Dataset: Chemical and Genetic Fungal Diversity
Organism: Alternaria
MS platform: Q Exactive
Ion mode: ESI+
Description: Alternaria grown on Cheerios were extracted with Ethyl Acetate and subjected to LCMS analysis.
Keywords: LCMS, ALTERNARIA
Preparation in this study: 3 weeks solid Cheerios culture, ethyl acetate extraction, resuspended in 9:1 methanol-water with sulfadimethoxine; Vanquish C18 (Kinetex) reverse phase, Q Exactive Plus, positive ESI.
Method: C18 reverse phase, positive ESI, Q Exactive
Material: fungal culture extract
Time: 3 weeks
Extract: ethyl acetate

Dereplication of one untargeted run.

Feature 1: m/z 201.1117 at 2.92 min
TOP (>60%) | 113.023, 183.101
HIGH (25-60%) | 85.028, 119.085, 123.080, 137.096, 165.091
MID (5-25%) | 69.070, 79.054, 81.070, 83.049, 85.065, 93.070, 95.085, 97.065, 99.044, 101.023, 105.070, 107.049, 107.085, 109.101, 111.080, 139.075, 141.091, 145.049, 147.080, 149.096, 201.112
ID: Composition C10H17O4+; not identified further.
Peaks: 69.070 C5H9+; 79.054 C6H7+; 81.070 C6H9+; 83.049 C5H7O+; 85.028 C4H5O2+; 85.065 C5H9O+; 93.070 C7H9+; 95.085 C7H11+; 97.065 C6H9O+; 99.044 C5H7O2+; 101.023 C4H5O3+; 105.070 C8H9+ (C2H8O4 lost); 107.049 C7H7O+ (C3H10O3 lost); 107.085 C8H11+ (C2H6O4 lost); 109.101 C8H13+ (C2H4O4 lost); 111.080 C7H11O+ (C3H6O3 lost); 113.023 C5H5O3+ (C5H12O lost); 119.085 C9H11+ (CH6O4 lost); 123.080 C8H11O+ (C2H6O3 lost); 137.096 C9H13O+ (CH2O2 + H2O lost); 139.075 C8H11O2+ (C2H6O2 lost); 141.091 C8H13O2+ (C2H4O2 lost); 145.049 C6H9O4+ (C4H8 lost); 147.080 C10H11O+ (3 H2O lost); 165.091 C10H13O2+ (2 H2O lost); 183.101 C10H15O3+ (H2O lost); 201.112 C10H17O4+ precursor

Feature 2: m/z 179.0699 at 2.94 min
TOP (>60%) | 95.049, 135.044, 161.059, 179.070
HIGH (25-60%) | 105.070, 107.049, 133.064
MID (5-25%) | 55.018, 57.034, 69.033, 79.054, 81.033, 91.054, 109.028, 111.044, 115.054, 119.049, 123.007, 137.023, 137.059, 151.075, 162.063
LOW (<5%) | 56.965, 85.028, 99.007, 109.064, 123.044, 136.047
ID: Composition C10H11O3+; not identified further.
Peaks: 55.018 C3H3O+; 57.034 C3H5O+; 69.033 C4H5O+; 79.054 C6H7+; 81.033 C5H5O+ (C5H6O2 lost); 85.028 C4H5O2+ (C6H6O lost); 91.054 C7H7+ (C3H4O3 lost); 95.049 C6H7O+ (C4H4O2 lost); 105.070 C8H9+ (C2H2O3 lost); 107.049 C7H7O+ (C3H4O2 lost); 109.028 C6H5O2+ (C4H6O lost); 109.064 C7H9O+ (C3H2O2 lost); 111.044 C6H7O2+ (C4H4O lost); 115.054 C9H7+ (CH2O2 + H2O lost); 119.049 C8H7O+ (C2H4O2 lost); 123.044 C7H7O2+ (C3H4O lost); 133.064 C9H9O+ (CH2O2 lost); 135.044 C8H7O2+ (C2H4O lost); 137.023 C7H5O3+ (C3H6 lost); 137.059 C8H9O2+ (C2H2O lost); 151.075 C9H11O2+ (CO lost); 161.059 C10H9O2+ (H2O lost); 179.070 C10H11O3+ precursor

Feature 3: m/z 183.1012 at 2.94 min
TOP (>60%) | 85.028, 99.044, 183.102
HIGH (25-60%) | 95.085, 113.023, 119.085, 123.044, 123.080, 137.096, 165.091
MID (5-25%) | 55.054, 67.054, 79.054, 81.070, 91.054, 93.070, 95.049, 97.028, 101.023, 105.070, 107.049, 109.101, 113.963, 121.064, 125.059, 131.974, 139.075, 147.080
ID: Composition C10H15O3+; not identified further.
Peaks: 55.054 C4H7+; 67.054 C5H7+; 79.054 C6H7+; 81.070 C6H9+; 85.028 C4H5O2+ (C6H10O lost); 91.054 C7H7+ (C3H8O3 lost); 93.070 C7H9+ (C3H6O3 lost); 95.049 C6H7O+ (C4H8O2 lost); 95.085 C7H11+ (C3H4O3 lost); 97.028 C5H5O2+ (C5H10O lost); 99.044 C5H7O2+ (C5H8O lost); 101.023 C4H5O3+ (C6H10 lost); 105.070 C8H9+ (C2H6O3 lost); 107.049 C7H7O+ (C3H8O2 lost); 109.101 C8H13+ (C2H2O3 lost); 113.023 C5H5O3+ (C5H10 lost); 119.085 C9H11+ (CH2O2 + H2O lost); 121.064 C8H9O+ (C2H6O2 lost); 123.044 C7H7O2+ (C3H8O lost); 123.080 C8H11O+ (C2H4O2 lost); 125.059 C7H9O2+ (C3H6O lost); 137.096 C9H13O+ (CH2O2 lost); 139.075 C8H11O2+ (C2H4O lost); 147.080 C10H11O+ (2 H2O lost); 165.091 C10H13O2+ (H2O lost); 183.102 C10H15O3+ precursor

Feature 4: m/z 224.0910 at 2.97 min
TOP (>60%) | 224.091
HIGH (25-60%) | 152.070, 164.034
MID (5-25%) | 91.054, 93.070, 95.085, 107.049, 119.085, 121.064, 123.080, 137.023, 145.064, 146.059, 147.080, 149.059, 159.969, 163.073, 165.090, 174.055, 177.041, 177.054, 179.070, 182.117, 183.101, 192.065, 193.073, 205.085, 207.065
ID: Best ion formula, uncertain: C11H14NO4+.
Peaks: 91.054 C7H7+; 93.070 C7H9+; 95.085 C7H11+; 107.049 C7H7O+; 119.085 C9H11+; 121.064 C8H9O+; 123.080 C8H11O+; 137.023 C7H5O3+ (C4H9NO lost); 145.064 C10H9O+ (CH5NO3 lost); 146.059 C9H8NO+ (C2H6O3 lost); 147.080 C10H11O+ (CH3NO3 lost); 149.059 C9H9O2+ (C2H5NO2 lost); 152.070 C8H10NO2+ (C3H4O2 lost); 164.034 C8H6NO3+ (C3H8O lost); 165.090 C10H13O2+ (CHNO2 lost); 174.055 C10H8NO2+ (CH6O2 lost); 177.041 C9H7NO3+•; 177.054 C10H9O3+ (CH5NO lost); 179.070 C10H11O3+ (CH3NO lost); 192.065 C10H10NO3+ (CH4O lost); 193.073 C10H11NO3+•; 207.065 C11H11O4+ (NH3 lost); 224.091 C11H14NO4+ precursor

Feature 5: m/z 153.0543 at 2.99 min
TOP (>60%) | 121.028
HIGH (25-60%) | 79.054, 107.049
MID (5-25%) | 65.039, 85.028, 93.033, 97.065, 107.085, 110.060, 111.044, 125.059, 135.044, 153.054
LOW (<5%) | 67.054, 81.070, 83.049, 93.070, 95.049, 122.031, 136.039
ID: Composition C8H9O3+; not identified further.
Peaks: 65.039 C5H5+ (C3H4O3 lost); 79.054 C6H7+ (C2H2O3 lost); 85.028 C4H5O2+ (C4H4O lost); 93.033 C6H5O+ (C2H4O2 lost); 97.065 C6H9O+ (C2O2 lost); 107.049 C7H7O+ (CH2O2 lost); 111.044 C6H7O2+ (C2H2O lost); 121.028 C7H5O2+ (CH4O lost); 125.059 C7H9O2+ (CO lost); 135.044 C8H7O2+ (H2O lost); 153.054 C8H9O3+ precursor

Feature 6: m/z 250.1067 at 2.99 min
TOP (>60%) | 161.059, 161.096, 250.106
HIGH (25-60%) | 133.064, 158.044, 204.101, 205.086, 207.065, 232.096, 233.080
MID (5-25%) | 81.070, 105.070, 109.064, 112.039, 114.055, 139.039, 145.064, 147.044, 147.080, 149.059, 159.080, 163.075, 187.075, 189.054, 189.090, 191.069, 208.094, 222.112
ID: Composition C13H16NO4+; not identified further.
Peaks: 81.070 C6H9+; 105.070 C8H9+; 109.064 C7H9O+; 112.039 C5H6NO2+; 114.055 C5H8NO2+; 133.064 C9H9O+; 139.039 C7H7O3+; 145.064 C10H9O+; 147.044 C9H7O2+; 147.080 C10H11O+; 149.059 C9H9O2+; 158.044 C6H8NO4+ (C7H8 lost); 159.080 C11H11O+ (C2H5NO3 lost); 161.059 C10H9O2+ (C3H7NO2 lost); 161.096 C11H13O+ (C2H3NO3 lost); 163.075 C10H11O2+ (C3H5NO2 lost); 187.075 C12H11O2+ (CH5NO2 lost); 189.054 C11H9O3+ (C2H7NO lost); 189.090 C12H13O2+ (CH3NO2 lost); 191.069 C11H11O3+ (C2H5NO lost); 204.101 C12H14NO2+ (CH2O2 lost); 205.086 C12H13O3+ (CH3NO lost); 207.065 C11H11O4+ (C2H5N lost); 222.112 C12H16NO3+ (CO lost); 232.096 C13H14NO3+ (H2O lost); 233.080 C13H13O4+ (NH3 lost); 250.106 C13H16NO4+ precursor

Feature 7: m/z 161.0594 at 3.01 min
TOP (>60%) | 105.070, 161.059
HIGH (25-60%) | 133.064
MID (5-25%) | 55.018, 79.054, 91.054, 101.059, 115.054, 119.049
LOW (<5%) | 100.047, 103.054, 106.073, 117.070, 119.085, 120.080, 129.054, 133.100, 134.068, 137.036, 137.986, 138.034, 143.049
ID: Composition C10H9O2+; not identified further.
Peaks: 55.018 C3H3O+; 79.054 C6H7+ (C4H2O2 lost); 91.054 C7H7+ (C3H2O2 lost); 103.054 C8H7+ (C2H2O2 lost); 105.070 C8H9+ (C2O2 lost); 115.054 C9H7+ (CH2O2 lost); 117.070 C9H9+ (CO2 lost); 119.049 C8H7O+ (C2H2O lost); 133.064 C9H9O+ (CO lost); 161.059 C10H9O2+ precursor

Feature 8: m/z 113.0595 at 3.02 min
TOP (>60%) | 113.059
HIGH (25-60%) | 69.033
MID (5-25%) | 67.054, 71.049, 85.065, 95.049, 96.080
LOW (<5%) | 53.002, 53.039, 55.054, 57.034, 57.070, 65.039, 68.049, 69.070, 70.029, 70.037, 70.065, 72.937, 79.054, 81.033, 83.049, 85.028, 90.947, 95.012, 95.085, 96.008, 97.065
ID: Composition C6H9O2+; not identified further. May be an in-source fragment.
Peaks: 57.034 C3H5O+ (C3H4O lost); 67.054 C5H7+ (CH2O2 lost); 69.033 C4H5O+ (C2H4O lost); 69.070 C5H9+ (CO2 lost); 71.049 C4H7O+ (C2H2O lost); 85.028 C4H5O2+ (C2H4 lost); 85.065 C5H9O+ (CO lost); 95.049 C6H7O+ (H2O lost); 113.059 C6H9O2+ precursor
